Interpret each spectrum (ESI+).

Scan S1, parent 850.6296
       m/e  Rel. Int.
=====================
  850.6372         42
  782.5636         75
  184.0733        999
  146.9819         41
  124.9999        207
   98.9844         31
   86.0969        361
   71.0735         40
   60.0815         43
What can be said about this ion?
Likely formula C49H88NO8P ([M+H]+, ion C49H89NO8P+). Estimated probability 0.97. Elutes at 332 s.
Fragment ions: m/z 850.6372 C49H89NO8P+ precursor; m/z 184.0733 C5H15NO4P+; m/z 124.9999 C2H6O4P+; m/z 86.0969 C5H12N+; m/z 60.0815 C3H10N+

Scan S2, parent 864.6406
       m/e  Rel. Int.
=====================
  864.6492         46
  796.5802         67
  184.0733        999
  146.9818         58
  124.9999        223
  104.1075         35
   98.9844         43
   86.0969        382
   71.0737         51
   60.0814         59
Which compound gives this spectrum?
Likely formula C50H90NO8P ([M+H]+, ion C50H91NO8P+). Estimated probability 0.99. Elutes at 335 s.
Fragment ions: m/z 864.6492 C50H91NO8P+ precursor; m/z 184.0733 C5H15NO4P+; m/z 124.9999 C2H6O4P+; m/z 98.9844 H4O4P+; m/z 86.0969 C5H12N+; m/z 60.0814 C3H10N+

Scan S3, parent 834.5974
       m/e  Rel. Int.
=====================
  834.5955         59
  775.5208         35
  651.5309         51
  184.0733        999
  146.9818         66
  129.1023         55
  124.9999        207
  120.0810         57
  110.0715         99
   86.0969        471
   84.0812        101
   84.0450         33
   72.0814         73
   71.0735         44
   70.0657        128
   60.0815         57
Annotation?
Likely formula C48H84NO8P ([M+H]+, ion C48H85NO8P+). Estimated probability 0.96. Elutes at 343 s.
Fragment ions: m/z 834.5955 C48H85NO8P+ precursor; m/z 184.0733 C5H15NO4P+; m/z 124.9999 C2H6O4P+; m/z 120.0810 C8H10N+; m/z 86.0969 C5H12N+; m/z 84.0812 C5H10N+; m/z 72.0814 C4H10N+; m/z 70.0657 C4H8N+; m/z 60.0815 C3H10N+

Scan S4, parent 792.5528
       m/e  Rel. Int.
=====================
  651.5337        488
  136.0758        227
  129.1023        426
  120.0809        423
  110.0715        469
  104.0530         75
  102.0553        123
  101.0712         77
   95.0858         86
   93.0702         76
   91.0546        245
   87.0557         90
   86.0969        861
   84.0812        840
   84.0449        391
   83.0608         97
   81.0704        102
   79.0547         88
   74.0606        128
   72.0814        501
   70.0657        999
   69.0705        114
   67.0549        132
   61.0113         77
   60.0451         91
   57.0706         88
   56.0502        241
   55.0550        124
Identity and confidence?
Precursor ion composition C45H79NO8P+; no structure assigned. Elutes at 351 s.
Fragment ions: m/z 136.0758 C8H10NO+; m/z 120.0809 C8H10N+; m/z 102.0553 C4H8NO2+; m/z 95.0858 C7H11+; m/z 93.0702 C7H9+; m/z 91.0546 C7H7+; m/z 86.0969 C5H12N+; m/z 84.0812 C5H10N+; m/z 84.0449 C4H6NO+; m/z 81.0704 C6H9+; m/z 79.0547 C6H7+; m/z 74.0606 C3H8NO+; m/z 72.0814 C4H10N+; m/z 70.0657 C4H8N+; m/z 69.0705 C5H9+; m/z 67.0549 C5H7+; m/z 60.0451 C2H6NO+; m/z 57.0706 C4H9+; m/z 56.0502 C3H6N+; m/z 55.0550 C4H7+

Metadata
Source: Golden Syrian hamster
Mass spectrometer: Q Exactive Plus
Study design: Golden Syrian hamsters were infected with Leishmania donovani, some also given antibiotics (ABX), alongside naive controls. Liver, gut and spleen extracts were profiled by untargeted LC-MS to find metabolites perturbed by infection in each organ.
Treatment: no antibiotics
Health: uninfected
Material: liver
Method: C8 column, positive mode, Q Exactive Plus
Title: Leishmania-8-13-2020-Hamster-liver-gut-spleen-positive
